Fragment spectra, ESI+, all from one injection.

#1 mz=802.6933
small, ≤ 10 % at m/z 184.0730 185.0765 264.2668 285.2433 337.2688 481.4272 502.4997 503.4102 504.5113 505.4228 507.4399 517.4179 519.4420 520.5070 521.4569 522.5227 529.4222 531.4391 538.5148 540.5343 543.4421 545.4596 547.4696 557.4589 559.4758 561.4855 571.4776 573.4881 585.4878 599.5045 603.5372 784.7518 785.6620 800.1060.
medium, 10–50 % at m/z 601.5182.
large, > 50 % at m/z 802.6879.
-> Level 4: C50H92NO6+. Retention 575 s.
Peak assignments: 184.0730 = C9H12O4+• | 285.2433 = C17H33O3+ | 503.4102 = C32H55O4+ | 504.5113 = C34H66NO+ | 505.4228 = C32H57O4+ | 507.4399 = C32H59O4+ | 519.4420 = C33H59O4+ | 520.5070 = C34H66NO2+ | 521.4569 = C33H61O4+ | 522.5227 = C34H68NO2+ | 529.4222 = C34H57O4+ | 531.4391 = C34H59O4+ | 540.5343 = C34H70NO3+ | 543.4421 = C35H59O4+ | 547.4696 = C35H63O4+ | 557.4589 = C36H61O4+ | 561.4855 = C36H65O4+ | 573.4881 = C37H65O4+ | 585.4878 = C38H65O4+ | 599.5045 = C39H67O4+ | 601.5182 = C39H69O4+ | 785.6620 = C50H89O6+ loss of NH3 | 802.6879 = C50H92NO6+ precursor

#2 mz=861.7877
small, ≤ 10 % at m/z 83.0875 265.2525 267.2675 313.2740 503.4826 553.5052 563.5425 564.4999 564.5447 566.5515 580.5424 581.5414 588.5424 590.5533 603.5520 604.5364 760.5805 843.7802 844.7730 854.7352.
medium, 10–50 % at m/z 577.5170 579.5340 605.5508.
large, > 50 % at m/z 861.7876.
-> Likely formula C55H104O6 ([M+H]+, ion C55H105O6+). Retention 649 s.
Peak assignments: 265.2525 = C18H33O+ | 313.2740 = C19H37O3+ | 503.4826 = C34H63O2+ | 577.5170 = C37H69O4+ | 579.5340 = C37H71O4+ | 605.5508 = C39H73O4+ | 843.7802 = C55H103O5+ loss of H2O | 861.7876 = C55H105O6+ precursor

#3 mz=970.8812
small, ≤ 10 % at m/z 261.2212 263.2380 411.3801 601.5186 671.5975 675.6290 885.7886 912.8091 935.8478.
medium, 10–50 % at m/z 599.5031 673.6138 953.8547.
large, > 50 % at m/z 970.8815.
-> triacylglycerol; TG 59:4; C62H112O6; [M+NH4]+. Retention 663 s.
Peak assignments: 599.5031 = C39H67O4+ | 601.5186 = C39H69O4+ | 671.5975 = C44H79O4+ | 673.6138 = C44H81O4+ | 675.6290 = C44H83O4+ | 912.8091 = C59H108O6+• | 935.8478 = C62H111O5+ loss of H2O + NH3 | 953.8547 = C62H113O6+ loss of NH3 | 970.8815 = C62H116NO6+ precursor

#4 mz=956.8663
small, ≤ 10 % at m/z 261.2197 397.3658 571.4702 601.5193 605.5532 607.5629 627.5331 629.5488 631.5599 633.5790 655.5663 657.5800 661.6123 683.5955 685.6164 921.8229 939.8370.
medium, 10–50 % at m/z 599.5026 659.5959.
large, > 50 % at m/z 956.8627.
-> [M+NH4]+ of TG 58:4, C61H110O6 (rule-based lipid annotation). Only the total of carbons and double bonds is known. Retention 657 s.
Peak assignments: 261.2197 = C18H29O+ | 599.5026 = C39H67O4+ | 601.5193 = C39H69O4+ | 607.5629 = C39H75O4+ | 627.5331 = C41H71O4+ | 633.5790 = C41H77O4+ | 655.5663 = C43H75O4+ | 657.5800 = C43H77O4+ | 659.5959 = C43H79O4+ | 661.6123 = C43H81O4+ | 921.8229 = C61H109O5+ loss of H2O + NH3 | 939.8370 = C61H111O6+ loss of NH3 | 956.8627 = C61H114NO6+ precursor

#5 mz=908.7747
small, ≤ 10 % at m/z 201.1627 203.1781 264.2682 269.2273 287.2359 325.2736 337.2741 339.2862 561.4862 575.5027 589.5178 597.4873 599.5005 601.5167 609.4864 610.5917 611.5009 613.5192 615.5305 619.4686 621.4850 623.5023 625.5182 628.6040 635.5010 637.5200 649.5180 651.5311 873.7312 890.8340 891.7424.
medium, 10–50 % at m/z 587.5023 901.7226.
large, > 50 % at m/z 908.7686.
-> Level 3: TG 55:7 | C58H98O6 | [M+NH4]+. Retention 603 s.
Peak assignments: 264.2682 = C18H34N+ | 269.2273 = C20H29+ | 287.2359 = C20H31O+ | 325.2736 = C20H37O3+ | 337.2741 = C21H37O3+ | 561.4862 = C36H65O4+ | 575.5027 = C37H67O4+ | 587.5023 = C38H67O4+ | 589.5178 = C38H69O4+ | 597.4873 = C39H65O4+ | 599.5005 = C39H67O4+ | 601.5167 = C39H69O4+ | 609.4864 = C40H65O4+ | 610.5917 = C42H76NO+ | 611.5009 = C40H67O4+ | 613.5192 = C40H69O4+ | 621.4850 = C41H65O4+ | 623.5023 = C41H67O4+ | 628.6040 = C42H78NO2+ | 635.5010 = C42H67O4+ | 637.5200 = C42H69O4+ | 649.5180 = C43H69O4+ | 651.5311 = C43H71O4+ | 873.7312 = C58H97O5+ loss of H2O + NH3 | 891.7424 = C58H99O6+ loss of NH3 | 908.7686 = C58H102NO6+ precursor

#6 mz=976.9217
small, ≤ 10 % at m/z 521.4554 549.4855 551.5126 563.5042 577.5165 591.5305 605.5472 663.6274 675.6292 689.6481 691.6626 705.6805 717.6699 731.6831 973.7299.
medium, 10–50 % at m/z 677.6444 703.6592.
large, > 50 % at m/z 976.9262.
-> Lipid: TG 59:1 (C62H118O6, [M+NH4]+). Only the total of carbons and double bonds is known. Retention 703 s.
Peak assignments: 549.4855 = C35H65O4+ | 563.5042 = C36H67O4+ | 577.5165 = C37H69O4+ | 591.5305 = C38H71O4+ | 605.5472 = C39H73O4+ | 663.6274 = C43H83O4+ | 675.6292 = C44H83O4+ | 677.6444 = C44H85O4+ | 691.6626 = C45H87O4+ | 703.6592 = C46H87O4+ | 976.9262 = C62H122NO6+ precursor

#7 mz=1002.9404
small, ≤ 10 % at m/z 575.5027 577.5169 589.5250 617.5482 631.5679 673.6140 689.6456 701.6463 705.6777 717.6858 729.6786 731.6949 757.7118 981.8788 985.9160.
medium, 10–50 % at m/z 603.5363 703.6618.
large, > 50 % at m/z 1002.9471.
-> [M+NH4]+ of TG 61:2, C64H120O6 (rule-based lipid annotation). Retention 704 s.
Peak assignments: 575.5027 = C37H67O4+ | 577.5169 = C37H69O4+ | 603.5363 = C39H71O4+ | 617.5482 = C40H73O4+ | 673.6140 = C44H81O4+ | 689.6456 = C45H85O4+ | 701.6463 = C46H85O4+ | 703.6618 = C46H87O4+ | 705.6777 = C46H89O4+ | 729.6786 = C48H89O4+ | 731.6949 = C48H91O4+ | 1002.9471 = C64H124NO6+ precursor

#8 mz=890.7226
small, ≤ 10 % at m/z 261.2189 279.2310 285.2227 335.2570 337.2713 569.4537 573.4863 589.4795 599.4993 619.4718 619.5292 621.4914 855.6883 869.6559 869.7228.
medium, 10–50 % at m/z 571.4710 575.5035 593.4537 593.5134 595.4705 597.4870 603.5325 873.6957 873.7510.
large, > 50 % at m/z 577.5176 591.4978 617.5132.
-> Lipid: TG 54:9 (C57H92O6, [M+NH4]+). Retention 571 s.
Peak assignments: 279.2310 = C18H31O2+ | 569.4537 = C37H61O4+ | 571.4710 = C37H63O4+ | 575.5035 = C37H67O4+ | 577.5176 = C37H69O4+ | 589.4795 = C37H65O5+ | 591.4978 = C37H67O5+ | 593.4537 = C39H61O4+ | 593.5134 = C37H69O5+ | 595.4705 = C39H63O4+ | 597.4870 = C39H65O4+ | 603.5325 = C39H71O4+ | 617.5132 = C39H69O5+ | 619.4718 = C41H63O4+ | 619.5292 = C39H71O5+ | 873.6957 = C57H93O6+ loss of NH3

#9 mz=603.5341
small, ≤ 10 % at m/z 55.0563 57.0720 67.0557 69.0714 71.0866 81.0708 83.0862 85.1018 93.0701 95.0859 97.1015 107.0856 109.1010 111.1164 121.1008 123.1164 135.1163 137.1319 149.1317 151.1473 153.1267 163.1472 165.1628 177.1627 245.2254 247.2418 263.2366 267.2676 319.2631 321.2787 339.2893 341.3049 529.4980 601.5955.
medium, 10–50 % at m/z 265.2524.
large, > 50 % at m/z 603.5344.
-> Likely formula C39H72O5 ([M+H-H2O]+, ion C39H71O4+). Retention 638 s.
Peak assignments: 81.0708 = C6H9+ | 83.0862 = C6H11+ | 85.1018 = C6H13+ | 93.0701 = C7H9+ | 95.0859 = C7H11+ | 97.1015 = C7H13+ | 107.0856 = C8H11+ | 109.1010 = C8H13+ | 111.1164 = C8H15+ | 121.1008 = C9H13+ | 123.1164 = C9H15+ | 135.1163 = C10H15+ | 137.1319 = C10H17+ | 149.1317 = C11H17+ | 151.1473 = C11H19+ | 153.1267 = C10H17O+ | 163.1472 = C12H19+ | 165.1628 = C12H21+ | 177.1627 = C13H21+ | 245.2254 = C18H29+ | 247.2418 = C18H31+ | 263.2366 = C18H31O+ | 265.2524 = C18H33O+ | 267.2676 = C18H35O+ | 319.2631 = C21H35O2+ | 321.2787 = C21H37O2+ | 339.2893 = C21H39O3+ | 341.3049 = C21H41O3+ | 529.4980 = C36H65O2+ loss of C3H6O2 | 603.5344 = C39H71O4+ precursor

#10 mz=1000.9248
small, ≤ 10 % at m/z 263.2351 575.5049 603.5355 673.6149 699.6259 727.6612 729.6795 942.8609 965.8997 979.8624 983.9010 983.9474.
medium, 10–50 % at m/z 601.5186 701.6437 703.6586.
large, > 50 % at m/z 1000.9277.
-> triacylglycerol; TG 61:3; C64H118O6; [M+NH4]+. Retention 688 s.
Peak assignments: 601.5186 = C39H69O4+ | 603.5355 = C39H71O4+ | 699.6259 = C46H83O4+ | 701.6437 = C46H85O4+ | 703.6586 = C46H87O4+ | 983.9010 = C64H119O6+ loss of NH3 | 1000.9277 = C64H122NO6+ precursor

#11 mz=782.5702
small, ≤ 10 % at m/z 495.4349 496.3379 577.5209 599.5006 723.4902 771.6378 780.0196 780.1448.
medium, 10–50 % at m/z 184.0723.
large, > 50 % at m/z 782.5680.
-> The ion is C42H82NNaO8P+. Class: Glycerophospholipids. Retention 590 s.
Peak assignments: 723.4902 = C39H73NaO8P+ loss of C3H9N | 782.5680 = C42H82NNaO8P+ precursor

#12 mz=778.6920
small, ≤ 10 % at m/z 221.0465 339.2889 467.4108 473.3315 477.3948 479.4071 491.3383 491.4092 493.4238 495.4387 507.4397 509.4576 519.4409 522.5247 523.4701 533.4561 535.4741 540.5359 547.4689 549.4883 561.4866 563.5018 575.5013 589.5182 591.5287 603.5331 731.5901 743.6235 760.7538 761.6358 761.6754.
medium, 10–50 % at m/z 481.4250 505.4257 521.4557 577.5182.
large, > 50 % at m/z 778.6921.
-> The ion is C48H92NO6+. Retention 585 s.
Peak assignments: 339.2889 = C21H39O3+ | 467.4108 = C29H55O4+ | 477.3948 = C30H53O4+ | 479.4071 = C30H55O4+ | 481.4250 = C30H57O4+ | 491.4092 = C31H55O4+ | 493.4238 = C31H57O4+ | 495.4387 = C31H59O4+ | 505.4257 = C32H57O4+ | 507.4397 = C32H59O4+ | 509.4576 = C32H61O4+ | 519.4409 = C33H59O4+ | 521.4557 = C33H61O4+ | 522.5247 = C34H68NO2+ | 523.4701 = C33H63O4+ | 533.4561 = C34H61O4+ | 535.4741 = C34H63O4+ | 540.5359 = C34H70NO3+ | 547.4689 = C35H63O4+ | 549.4883 = C35H65O4+ | 561.4866 = C36H65O4+ | 563.5018 = C36H67O4+ | 575.5013 = C37H67O4+ | 577.5182 = C37H69O4+ | 589.5182 = C38H69O4+ | 603.5331 = C39H71O4+ | 778.6921 = C48H92NO6+ precursor

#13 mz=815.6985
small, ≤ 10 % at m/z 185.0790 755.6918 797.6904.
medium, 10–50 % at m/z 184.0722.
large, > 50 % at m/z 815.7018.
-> Lipid SM 42:1;O2 (C47H95N2O6P, [M+H]+); chains and positions are not fixed. Retention 692 s.
Peak assignments: 184.0722 = C5H15NO4P+ | 797.6904 = C47H94N2O5P+ loss of H2O | 815.7018 = C47H96N2O6P+ precursor

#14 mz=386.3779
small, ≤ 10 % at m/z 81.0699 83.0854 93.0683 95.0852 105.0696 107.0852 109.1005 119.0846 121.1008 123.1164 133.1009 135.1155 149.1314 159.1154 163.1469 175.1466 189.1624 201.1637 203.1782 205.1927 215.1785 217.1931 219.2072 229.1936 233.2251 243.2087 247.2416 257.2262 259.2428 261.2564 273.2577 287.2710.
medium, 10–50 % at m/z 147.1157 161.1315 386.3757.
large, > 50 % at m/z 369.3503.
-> The ion is C27H48N+. Retention 640 s.
Peak assignments: 109.1005 = C8H13+ | 161.1315 = C12H17+ | 215.1785 = C16H23+ | 369.3503 = C27H45+ loss of NH3 | 386.3757 = C27H48N+ precursor

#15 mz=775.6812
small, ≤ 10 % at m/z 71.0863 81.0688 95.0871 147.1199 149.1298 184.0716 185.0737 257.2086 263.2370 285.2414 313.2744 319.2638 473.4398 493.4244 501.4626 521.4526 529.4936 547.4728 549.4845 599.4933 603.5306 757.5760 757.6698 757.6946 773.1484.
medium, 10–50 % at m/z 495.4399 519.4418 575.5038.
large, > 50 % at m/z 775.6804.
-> Likely formula C49H90O6 ([M+H]+, ion C49H91O6+). Class: Glycerolipids. Retention 592 s.
Peak assignments: 81.0688 = C6H9+ | 263.2370 = C18H31O+ | 285.2414 = C17H33O3+ | 313.2744 = C19H37O3+ | 319.2638 = C21H35O2+ | 493.4244 = C31H57O4+ | 495.4399 = C31H59O4+ | 519.4418 = C33H59O4+ | 521.4526 = C33H61O4+ | 547.4728 = C35H63O4+ | 549.4845 = C35H65O4+ | 575.5038 = C37H67O4+ | 603.5306 = C39H71O4+ | 757.6698 = C49H89O5+ loss of H2O | 775.6804 = C49H91O6+ precursor

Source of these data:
Source: Homo sapiens
Preparation in this study: Serum lipid extraction.
Material: serum
Method: LC-QTOF positive mode
Clinical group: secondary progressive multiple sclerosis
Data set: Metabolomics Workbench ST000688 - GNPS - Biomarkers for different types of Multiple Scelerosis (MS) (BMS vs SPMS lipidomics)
